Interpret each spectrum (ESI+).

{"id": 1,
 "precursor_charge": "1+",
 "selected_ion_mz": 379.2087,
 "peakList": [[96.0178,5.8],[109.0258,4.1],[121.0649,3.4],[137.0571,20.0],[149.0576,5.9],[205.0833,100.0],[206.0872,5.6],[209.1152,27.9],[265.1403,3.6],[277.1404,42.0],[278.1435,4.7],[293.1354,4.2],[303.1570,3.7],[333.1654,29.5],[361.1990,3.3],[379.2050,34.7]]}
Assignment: C19H32NaO6+; most likely C19H32O6 as [M+Na]+. No structure assigned. Elutes at 5.6 min.
Peaks:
  109.0258 = C4H6NaO2+
  137.0571 = C6H10NaO2+
  149.0576 = C7H10NaO2+
  205.0833 = C10H14NaO3+
  209.1152 = C10H18NaO3+
  277.1404 = C14H22NaO4+
  293.1354 = C14H22NaO5+ (loss of C5H10O)
  379.2050 = precursor

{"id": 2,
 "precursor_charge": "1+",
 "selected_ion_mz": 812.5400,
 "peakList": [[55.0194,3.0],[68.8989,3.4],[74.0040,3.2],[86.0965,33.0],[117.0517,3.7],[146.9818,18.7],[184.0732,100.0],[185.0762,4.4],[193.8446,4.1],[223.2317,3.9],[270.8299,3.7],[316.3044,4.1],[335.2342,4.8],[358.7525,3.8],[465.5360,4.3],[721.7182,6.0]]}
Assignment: Composition C42H80NNaO10P+; not identified further. Class: Glycerophospholipids. This ion alone may not settle the call. Elutes at 9.0 min.
Peaks:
  86.0965 = C5H12N+
  146.9818 = C2H5NaO4P+

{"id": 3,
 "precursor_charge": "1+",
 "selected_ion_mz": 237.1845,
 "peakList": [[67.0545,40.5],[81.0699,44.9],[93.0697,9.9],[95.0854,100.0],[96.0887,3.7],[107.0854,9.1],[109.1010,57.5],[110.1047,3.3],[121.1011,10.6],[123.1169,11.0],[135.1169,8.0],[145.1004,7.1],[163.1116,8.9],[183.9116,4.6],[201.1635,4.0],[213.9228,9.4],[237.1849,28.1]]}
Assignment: Composition C15H25O2+; not identified further. Elutes at 5.2 min.
Peaks:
  67.0545 = C5H7+
  81.0699 = C6H9+
  93.0697 = C7H9+
  95.0854 = C7H11+
  107.0854 = C8H11+
  109.1010 = C8H13+
  121.1011 = C9H13+
  123.1169 = C9H15+
  135.1169 = C10H15+
  163.1116 = C11H15O+ (loss of C4H10O)
  237.1849 = precursor

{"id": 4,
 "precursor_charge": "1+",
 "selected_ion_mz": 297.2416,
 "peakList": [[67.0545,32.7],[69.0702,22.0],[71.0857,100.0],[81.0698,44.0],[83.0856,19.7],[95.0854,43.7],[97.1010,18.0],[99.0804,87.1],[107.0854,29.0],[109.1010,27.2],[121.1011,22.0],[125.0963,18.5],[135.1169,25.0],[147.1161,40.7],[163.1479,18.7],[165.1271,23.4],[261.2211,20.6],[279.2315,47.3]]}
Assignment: Composition C18H33O3+; not identified further. Elutes at 6.8 min.
Peaks:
  67.0545 = C5H7+
  69.0702 = C5H9+
  71.0857 = C5H11+
  81.0698 = C6H9+
  83.0856 = C6H11+
  95.0854 = C7H11+
  97.1010 = C7H13+
  99.0804 = C6H11O+
  107.0854 = C8H11+
  109.1010 = C8H13+
  121.1011 = C9H13+
  125.0963 = C8H13O+
  135.1169 = C10H15+
  147.1161 = C11H15+
  163.1479 = C12H19+
  165.1271 = C11H17O+
  261.2211 = C18H29O+ (loss of 2 H2O)
  279.2315 = C18H31O2+ (loss of H2O)

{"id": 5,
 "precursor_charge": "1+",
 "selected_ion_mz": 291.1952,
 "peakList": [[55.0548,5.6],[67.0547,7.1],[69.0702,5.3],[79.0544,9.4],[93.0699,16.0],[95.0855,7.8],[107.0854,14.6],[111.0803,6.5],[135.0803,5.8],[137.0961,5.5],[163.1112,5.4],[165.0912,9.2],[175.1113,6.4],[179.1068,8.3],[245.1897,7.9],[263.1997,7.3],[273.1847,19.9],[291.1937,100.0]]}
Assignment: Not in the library, but it fragments like FA 18:4 offset by +13.9793 = +O -H2. Ion C18H27O3+, neutral C18H26O3. Treat the relationship as a lead only. Elutes at 5.5 min.
Peaks:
  55.0548 = C4H7+
  67.0547 = C5H7+
  69.0702 = C5H9+
  79.0544 = C6H7+
  93.0699 = C7H9+
  95.0855 = C7H11+
  107.0854 = C8H11+
  111.0803 = C7H11O+
  135.0803 = C9H11O+
  137.0961 = C9H13O+
  163.1112 = C11H15O+
  165.0912 = C10H13O2+
  175.1113 = C12H15O+
  179.1068 = C11H15O2+
  273.1847 = C18H25O2+ (loss of H2O)
  291.1937 = precursor

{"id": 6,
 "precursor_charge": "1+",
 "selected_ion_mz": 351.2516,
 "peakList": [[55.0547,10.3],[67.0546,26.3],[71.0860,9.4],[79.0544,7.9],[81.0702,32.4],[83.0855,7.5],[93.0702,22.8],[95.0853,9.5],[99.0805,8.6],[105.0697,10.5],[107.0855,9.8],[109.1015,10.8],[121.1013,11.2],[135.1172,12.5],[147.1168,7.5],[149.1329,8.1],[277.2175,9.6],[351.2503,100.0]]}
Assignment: C21H34O4, [M+H]+: 10-Gingerol or an isomer (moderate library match). CCCCCCCCCC(O)CC(=O)CCc1ccc(O)c(OC)c1 Branching and double-bond position are not determined by this spectrum. Elutes at 7.1 min.
Peaks:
  55.0547 = C4H7+
  67.0546 = C5H7+
  71.0860 = C5H11+
  79.0544 = C6H7+
  81.0702 = C6H9+
  83.0855 = C6H11+
  93.0702 = C7H9+
  95.0853 = C7H11+
  105.0697 = C8H9+
  107.0855 = C8H11+
  109.1015 = C8H13+
  121.1013 = C9H13+
  135.1172 = C10H15+
  147.1168 = C11H15+
  149.1329 = C11H17+
  351.2503 = precursor

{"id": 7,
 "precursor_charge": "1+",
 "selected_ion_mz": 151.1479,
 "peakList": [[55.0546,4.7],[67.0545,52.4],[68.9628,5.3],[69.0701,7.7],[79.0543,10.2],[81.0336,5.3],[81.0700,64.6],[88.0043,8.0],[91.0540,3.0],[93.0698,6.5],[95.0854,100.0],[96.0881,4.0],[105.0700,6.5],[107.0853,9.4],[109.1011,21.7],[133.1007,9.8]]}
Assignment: Composition C11H19+; not identified further. Elutes at 6.3 min.
Peaks:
  55.0546 = C4H7+ (loss of C7H12)
  67.0545 = C5H7+ (loss of C6H12)
  69.0701 = C5H9+ (loss of C6H10)
  79.0543 = C6H7+ (loss of C5H12)
  81.0700 = C6H9+ (loss of C5H10)
  93.0698 = C7H9+ (loss of C4H10)
  95.0854 = C7H11+ (loss of C4H8)
  107.0853 = C8H11+ (loss of C3H8)
  109.1011 = C8H13+ (loss of C3H6)

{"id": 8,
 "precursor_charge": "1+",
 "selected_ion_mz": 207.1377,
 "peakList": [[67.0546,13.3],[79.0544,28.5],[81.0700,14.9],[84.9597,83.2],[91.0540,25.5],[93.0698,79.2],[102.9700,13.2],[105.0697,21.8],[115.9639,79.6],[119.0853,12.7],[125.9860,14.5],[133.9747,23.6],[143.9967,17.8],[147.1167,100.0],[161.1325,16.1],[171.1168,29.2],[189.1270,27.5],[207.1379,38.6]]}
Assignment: Composition C13H19O2+; not identified further. Elutes at 4.9 min.
Peaks:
  67.0546 = C5H7+
  79.0544 = C6H7+
  81.0700 = C6H9+
  91.0540 = C7H7+
  93.0698 = C7H9+
  105.0697 = C8H9+
  119.0853 = C9H11+ (loss of C4H8O2)
  147.1167 = C11H15+ (loss of C2H4O2)
  161.1325 = C12H17+ (loss of CH2O2)
  171.1168 = C13H15+ (loss of 2 H2O)
  189.1270 = C13H17O+ (loss of H2O)
  207.1379 = precursor

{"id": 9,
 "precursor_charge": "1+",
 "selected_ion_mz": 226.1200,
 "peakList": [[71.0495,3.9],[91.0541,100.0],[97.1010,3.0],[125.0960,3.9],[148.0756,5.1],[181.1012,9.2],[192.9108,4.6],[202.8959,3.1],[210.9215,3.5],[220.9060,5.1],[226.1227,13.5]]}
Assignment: Composition C15H16NO+; not identified further. Elutes at 5.0 min.
Peaks:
  91.0541 = C7H7+
  148.0756 = C9H10NO+ (loss of C6H6)
  181.1012 = C14H13+ (loss of CH3NO)
  226.1227 = precursor

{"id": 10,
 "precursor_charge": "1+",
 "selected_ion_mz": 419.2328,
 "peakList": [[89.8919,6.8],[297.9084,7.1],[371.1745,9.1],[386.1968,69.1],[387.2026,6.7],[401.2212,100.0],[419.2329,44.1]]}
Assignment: Composition C26H31N2O3+; not identified further. Elutes at 6.2 min.
Peaks:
  371.1745 = C24H23N2O2+ (loss of C2H8O)
  401.2212 = C26H29N2O2+ (loss of H2O)
  419.2329 = precursor

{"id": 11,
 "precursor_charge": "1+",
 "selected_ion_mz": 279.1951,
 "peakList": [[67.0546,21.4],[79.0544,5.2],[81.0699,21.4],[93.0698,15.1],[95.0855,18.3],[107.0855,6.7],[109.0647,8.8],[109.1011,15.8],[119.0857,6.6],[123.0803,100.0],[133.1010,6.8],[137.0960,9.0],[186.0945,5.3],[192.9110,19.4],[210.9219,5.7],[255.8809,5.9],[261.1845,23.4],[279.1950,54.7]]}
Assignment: Composition C17H27O3+; not identified further. Elutes at 5.3 min.
Peaks:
  67.0546 = C5H7+
  79.0544 = C6H7+
  81.0699 = C6H9+
  93.0698 = C7H9+
  95.0855 = C7H11+
  107.0855 = C8H11+
  109.0647 = C7H9O+
  109.1011 = C8H13+
  119.0857 = C9H11+
  123.0803 = C8H11O+
  133.1010 = C10H13+
  137.0960 = C9H13O+
  261.1845 = C17H25O2+ (loss of H2O)
  279.1950 = precursor

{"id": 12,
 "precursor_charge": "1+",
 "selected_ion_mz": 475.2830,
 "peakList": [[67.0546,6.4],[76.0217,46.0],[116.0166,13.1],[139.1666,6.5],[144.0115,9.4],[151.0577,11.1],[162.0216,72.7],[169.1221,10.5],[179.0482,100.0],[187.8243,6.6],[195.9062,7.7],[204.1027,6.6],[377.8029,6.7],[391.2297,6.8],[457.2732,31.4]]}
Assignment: Composition C23H43N2O6S+; not identified further. Class: Carboxylic acids and derivatives. Elutes at 4.8 min.
Possible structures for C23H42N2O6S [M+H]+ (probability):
  O=C(O)CCCCCCCCCCCCCCCCC(=O)NC(CS)C(=O)NCC(=O)O (in silico) 0.08
  CCCCCCCCCCCCC=CC(SCC(N)C(=O)NCC(=O)O)C(O)CC(=O)O 0.05
  other 0.87
Peaks:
  67.0546 = C5H7+
  76.0217 = C2H6NS+
  116.0166 = C4H6NOS+
  144.0115 = C5H6NO2S+
  151.0577 = C9H11S+
  162.0216 = C5H8NO3S+
  169.1221 = C10H17O2+
  204.1027 = C12H14NO2+
  457.2732 = C23H41N2O5S+ (loss of H2O)

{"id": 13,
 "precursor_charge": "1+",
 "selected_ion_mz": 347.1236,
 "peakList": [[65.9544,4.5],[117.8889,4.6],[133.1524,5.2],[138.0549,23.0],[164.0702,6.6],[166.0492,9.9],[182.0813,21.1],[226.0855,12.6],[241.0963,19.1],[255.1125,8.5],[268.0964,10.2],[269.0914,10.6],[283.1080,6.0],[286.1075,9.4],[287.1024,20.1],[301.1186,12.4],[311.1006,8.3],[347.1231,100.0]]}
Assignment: C17H19N2O6+; most likely C17H18N2O6 as [M+H]+. No structure assigned. Elutes at 2.7 min.
Peaks:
  138.0549 = C7H8NO2+
  164.0702 = C9H10NO2+
  166.0492 = C8H8NO3+
  182.0813 = C9H12NO3+
  226.0855 = C14H12NO2+
  241.0963 = C14H13N2O2+
  255.1125 = C15H15N2O2+ (loss of C2H4O4)
  268.0964 = C16H14NO3+ (loss of CH5NO3)
  269.0914 = C15H13N2O3+ (loss of C2H6O3)
  283.1080 = C16H15N2O3+ (loss of CH2O2 + H2O)
  286.1075 = C16H16NO4+ (loss of CH3NO2)
  287.1024 = C15H15N2O4+ (loss of C2H4O2)
  301.1186 = C16H17N2O4+ (loss of CH2O2)
  347.1231 = precursor

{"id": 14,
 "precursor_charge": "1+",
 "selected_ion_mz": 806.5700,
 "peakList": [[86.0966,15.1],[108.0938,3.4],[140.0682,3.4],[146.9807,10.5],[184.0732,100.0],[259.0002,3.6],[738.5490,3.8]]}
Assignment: [M+H]+ of PC 38:6, C46H80NO8P. Elutes at 8.6 min.
Peaks:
  86.0966 = C5H12N+
  184.0732 = C5H15NO4P+

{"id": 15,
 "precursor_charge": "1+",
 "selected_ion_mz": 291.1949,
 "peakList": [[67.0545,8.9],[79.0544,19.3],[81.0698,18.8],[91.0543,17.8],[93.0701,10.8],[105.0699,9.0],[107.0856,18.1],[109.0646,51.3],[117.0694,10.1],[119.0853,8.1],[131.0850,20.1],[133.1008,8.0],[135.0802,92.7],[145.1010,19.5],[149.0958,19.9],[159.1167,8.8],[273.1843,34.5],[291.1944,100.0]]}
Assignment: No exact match. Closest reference: FA 18:3;O ([M+H-H2O]+ 277.2162), shifted by +13.9793 (+O -H2). Ion formula C18H27O3+. Treat the relationship as a lead only. Elutes at 4.5 min.
Peaks:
  67.0545 = C5H7+
  79.0544 = C6H7+
  81.0698 = C6H9+
  91.0543 = C7H7+
  93.0701 = C7H9+
  105.0699 = C8H9+
  107.0856 = C8H11+
  109.0646 = C7H9O+
  117.0694 = C9H9+
  119.0853 = C9H11+
  131.0850 = C10H11+
  133.1008 = C10H13+
  135.0802 = C9H11O+
  145.1010 = C11H13+
  149.0958 = C10H13O+
  159.1167 = C12H15+
  291.1944 = precursor

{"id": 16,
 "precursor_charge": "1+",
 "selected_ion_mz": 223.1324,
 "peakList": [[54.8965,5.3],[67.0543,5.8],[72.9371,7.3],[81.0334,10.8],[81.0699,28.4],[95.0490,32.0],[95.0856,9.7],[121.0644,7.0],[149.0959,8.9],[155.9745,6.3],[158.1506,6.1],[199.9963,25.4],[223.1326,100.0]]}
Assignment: Composition C13H19O3+; not identified further. Elutes at 4.8 min.
Peaks:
  67.0543 = C5H7+
  81.0334 = C5H5O+
  81.0699 = C6H9+
  95.0490 = C6H7O+
  95.0856 = C7H11+
  121.0644 = C8H9O+
  149.0959 = C10H13O+ (loss of C3H6O2)
  223.1326 = precursor

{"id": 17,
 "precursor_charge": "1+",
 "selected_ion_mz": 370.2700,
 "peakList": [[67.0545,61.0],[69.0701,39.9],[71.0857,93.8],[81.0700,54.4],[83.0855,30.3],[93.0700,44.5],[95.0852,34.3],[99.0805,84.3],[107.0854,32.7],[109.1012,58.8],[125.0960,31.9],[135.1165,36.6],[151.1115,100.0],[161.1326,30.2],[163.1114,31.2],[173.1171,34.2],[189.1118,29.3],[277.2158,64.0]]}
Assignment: Formula only (level 4): C19H35N3O4, [M+H]+. Elutes at 5.1 min.
Peaks:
  67.0545 = C5H7+
  69.0701 = C5H9+
  71.0857 = C5H11+
  81.0700 = C6H9+
  83.0855 = C6H11+
  93.0700 = C7H9+
  95.0852 = C7H11+
  99.0805 = C6H11O+
  107.0854 = C8H11+
  109.1012 = C8H13+
  125.0960 = C8H13O+
  135.1165 = C10H15+
  151.1115 = C10H15O+
  161.1326 = C12H17+
  163.1114 = C11H15O+
  173.1171 = C9H17O3+
  189.1118 = C9H17O4+
  277.2158 = C18H29O2+ (loss of CH7N3O2)

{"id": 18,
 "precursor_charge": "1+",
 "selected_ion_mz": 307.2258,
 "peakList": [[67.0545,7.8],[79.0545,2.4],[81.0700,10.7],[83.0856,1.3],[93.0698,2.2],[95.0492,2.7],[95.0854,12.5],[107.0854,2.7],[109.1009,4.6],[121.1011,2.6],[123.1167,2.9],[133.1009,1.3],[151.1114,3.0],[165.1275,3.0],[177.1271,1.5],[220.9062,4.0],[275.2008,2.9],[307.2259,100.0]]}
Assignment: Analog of FA 18:3 methyl ester; mass difference +13.9793, +O -H2. Likely C19H30O3, observed as [M+H]+. Suggests CH2 oxidized to a carbonyl. Treat the relationship as a lead only. Elutes at 6.9 min.
Peaks:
  67.0545 = C5H7+
  79.0545 = C6H7+
  81.0700 = C6H9+
  83.0856 = C6H11+
  93.0698 = C7H9+
  95.0492 = C6H7O+
  95.0854 = C7H11+
  107.0854 = C8H11+
  109.1009 = C8H13+
  121.1011 = C9H13+
  123.1167 = C9H15+
  133.1009 = C10H13+
  151.1114 = C10H15O+
  177.1271 = C12H17O+
  275.2008 = C18H27O2+ (loss of CH4O)
  307.2259 = precursor

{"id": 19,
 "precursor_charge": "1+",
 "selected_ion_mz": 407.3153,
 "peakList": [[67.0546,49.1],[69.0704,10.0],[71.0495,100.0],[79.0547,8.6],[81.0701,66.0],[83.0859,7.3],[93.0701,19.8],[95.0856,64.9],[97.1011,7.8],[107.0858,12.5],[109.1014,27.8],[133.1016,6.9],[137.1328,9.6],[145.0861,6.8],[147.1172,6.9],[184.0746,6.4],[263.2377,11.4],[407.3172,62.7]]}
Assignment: Composition C25H43O4+; not identified further. Elutes at 8.5 min.
Peaks:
  67.0546 = C5H7+
  69.0704 = C5H9+
  71.0495 = C4H7O+
  79.0547 = C6H7+
  81.0701 = C6H9+
  83.0859 = C6H11+
  93.0701 = C7H9+
  95.0856 = C7H11+
  97.1011 = C7H13+
  107.0858 = C8H11+
  109.1014 = C8H13+
  133.1016 = C10H13+
  137.1328 = C10H17+
  145.0861 = C7H13O3+
  147.1172 = C11H15+
  263.2377 = C18H31O+
  407.3172 = precursor

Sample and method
Source: Mus musculus
MS platform: Q Exactive
Preparation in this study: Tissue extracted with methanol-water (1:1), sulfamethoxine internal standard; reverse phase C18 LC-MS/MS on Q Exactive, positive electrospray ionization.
Extract: methanol-water (1:1)
Material: uterus
Sex: female
Method: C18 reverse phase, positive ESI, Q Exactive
Study: ABX 3D Mouse Plates 17-21
MassIVE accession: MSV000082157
